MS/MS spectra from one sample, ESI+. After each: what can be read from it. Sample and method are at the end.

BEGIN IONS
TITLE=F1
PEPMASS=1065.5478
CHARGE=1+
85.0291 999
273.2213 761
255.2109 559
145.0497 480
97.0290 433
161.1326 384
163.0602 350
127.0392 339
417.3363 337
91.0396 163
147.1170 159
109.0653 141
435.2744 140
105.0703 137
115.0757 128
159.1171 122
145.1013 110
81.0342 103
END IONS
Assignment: Level 3: related to the [M+H]+ ion of Shatavarin I, CC(CCC1(O)OC2CC3C4CCC5CC(OC6OC(CO)C(OC7OC(C)C(O)C(O)C7O)C(O)C6OC6OC(CO)C(O)C(O)C6O)CCC5(C)C4CCC3(C)C2C1C)COC1OC(CO)C(O)C(O)C1O, with -H2 (-2.0157 Da). 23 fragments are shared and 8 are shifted. Likely C51H84O23, observed as [M+H]+. The formula is firmer than the structure. Energy setting: 27.5.
Peak formulas, by exact mass: 81.0342 C5H5O+; 85.0291 C4H5O2+; 91.0396 C3H7O3+; 97.0290 C5H5O2+; 105.0703 C8H9+; 109.0653 C7H9O+; 115.0757 C6H11O2+; 127.0392 C6H7O3+; 145.0497 C6H9O4+; 145.1013 C11H13+; 147.1170 C11H15+; 159.1171 C12H15+; 161.1326 C12H17+; 163.0602 C6H11O5+; 255.2109 C19H27+; 273.2213 C19H29O+; 417.3363 C27H45O3+

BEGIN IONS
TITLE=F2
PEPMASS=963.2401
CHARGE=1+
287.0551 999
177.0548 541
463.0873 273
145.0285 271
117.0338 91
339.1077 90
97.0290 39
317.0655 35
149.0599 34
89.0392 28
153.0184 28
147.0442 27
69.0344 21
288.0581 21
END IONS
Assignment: Ion formula C43H47O25+; adduct and structure open. Likely class: Flavonoids. Estimated probability 1.00. Energy setting: 27.5.
Peak formulas, by exact mass: 117.0338 C8H5O+; 145.0285 C9H5O2+; 177.0548 C10H9O3+; 287.0551 C15H11O6+; 339.1077 C16H19O8+; 463.0873 C21H19O12+

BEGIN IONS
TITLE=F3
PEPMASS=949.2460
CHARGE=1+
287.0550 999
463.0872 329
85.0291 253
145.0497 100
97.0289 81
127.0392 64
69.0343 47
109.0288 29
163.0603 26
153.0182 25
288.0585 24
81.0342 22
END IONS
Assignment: Ion formula C39H49O27+; adduct and structure open. Likely class: Flavonoids. Estimated probability 0.99. Energy setting: 27.5.
Peak formulas, by exact mass: 69.0343 C4H5O+; 85.0291 C4H5O2+; 97.0289 C5H5O2+; 127.0392 C6H7O3+; 145.0497 C6H9O4+; 287.0550 C15H11O6+; 463.0872 C21H19O12+

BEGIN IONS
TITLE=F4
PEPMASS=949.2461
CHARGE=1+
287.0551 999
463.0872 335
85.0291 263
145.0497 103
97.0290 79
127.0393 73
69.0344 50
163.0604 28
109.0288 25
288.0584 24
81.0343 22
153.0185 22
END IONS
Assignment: Ion formula C39H49O27+; adduct and structure open. Likely class: Flavonoids. Estimated probability 0.99. Energy setting: 27.5.
Peak formulas, by exact mass: 69.0344 C4H5O+; 85.0291 C4H5O2+; 97.0290 C5H5O2+; 127.0393 C6H7O3+; 145.0497 C6H9O4+; 287.0551 C15H11O6+; 463.0872 C21H19O12+

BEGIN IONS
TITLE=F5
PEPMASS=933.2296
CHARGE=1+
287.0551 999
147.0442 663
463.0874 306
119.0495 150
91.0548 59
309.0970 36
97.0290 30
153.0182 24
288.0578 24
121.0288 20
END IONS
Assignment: Ion formula C42H45O24+; adduct and structure open. Likely class: Flavonoids. Estimated probability 0.99. Energy setting: 27.5.
Peak formulas, by exact mass: 91.0548 C7H7+; 119.0495 C8H7O+; 147.0442 C9H7O2+; 287.0551 C15H11O6+; 463.0874 C21H19O12+

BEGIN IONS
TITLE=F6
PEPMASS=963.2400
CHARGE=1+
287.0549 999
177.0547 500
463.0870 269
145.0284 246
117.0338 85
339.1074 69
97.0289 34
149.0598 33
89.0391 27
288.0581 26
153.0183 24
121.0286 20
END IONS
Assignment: Ion formula C43H47O25+; adduct and structure open. Likely class: Flavonoids. Estimated probability 1.00. Energy setting: 27.5.
Peak formulas, by exact mass: 117.0338 C8H5O+; 145.0284 C9H5O2+; 177.0547 C10H9O3+; 287.0549 C15H11O6+; 339.1074 C16H19O8+; 463.0870 C21H19O12+

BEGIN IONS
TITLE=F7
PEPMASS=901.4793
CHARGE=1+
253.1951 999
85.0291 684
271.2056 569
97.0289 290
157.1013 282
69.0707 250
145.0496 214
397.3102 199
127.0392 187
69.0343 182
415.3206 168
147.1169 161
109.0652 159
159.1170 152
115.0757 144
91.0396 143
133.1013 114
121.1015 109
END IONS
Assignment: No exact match. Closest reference: Protodeltonin, CC(CCC1(O)OC2CC3C4CC=C5CC(OC6OC(CO)C(OC7OC(CO)C(O)C(O)C7O)C(O)C6OC6OC(C)C(O)C(O)C6O)CCC5(C)C4CCC3(C)C2C1C)COC1OC(CO)C(O)C(O)C1O ([M+H-H2O]+ 1047.5371), shifted by -146.0579 (-C6H10O4). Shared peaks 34, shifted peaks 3. Ion formula C45H73O18+. Treat the relationship as a lead only. Energy setting: 27.5.
Peak formulas, by exact mass: 69.0343 C4H5O+; 69.0707 C5H9+; 85.0291 C4H5O2+; 97.0289 C5H5O2+; 109.0652 C7H9O+; 115.0757 C6H11O2+; 121.1015 C9H13+; 127.0392 C6H7O3+; 133.1013 C10H13+; 145.0496 C6H9O4+; 147.1169 C11H15+; 157.1013 C12H13+; 159.1170 C12H15+; 253.1951 C19H25+; 271.2056 C19H27O+; 397.3102 C27H41O2+; 415.3206 C27H43O3+

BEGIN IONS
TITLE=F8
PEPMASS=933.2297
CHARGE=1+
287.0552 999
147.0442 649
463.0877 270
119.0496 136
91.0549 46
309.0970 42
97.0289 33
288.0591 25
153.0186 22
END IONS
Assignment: Ion formula C42H45O24+; adduct and structure open. Likely class: Flavonoids. Estimated probability 0.99. Energy setting: 27.5.
Peak formulas, by exact mass: 91.0549 C7H7+; 119.0496 C8H7O+; 147.0442 C9H7O2+; 287.0552 C15H11O6+; 309.0970 C15H17O7+; 463.0877 C21H19O12+

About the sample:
Species named by the depositors: Allium macrostemon
Instrument: Q Exactive
Dataset: Reference metabolome of Allium macrostemon, several tissues, redundant spectra removed
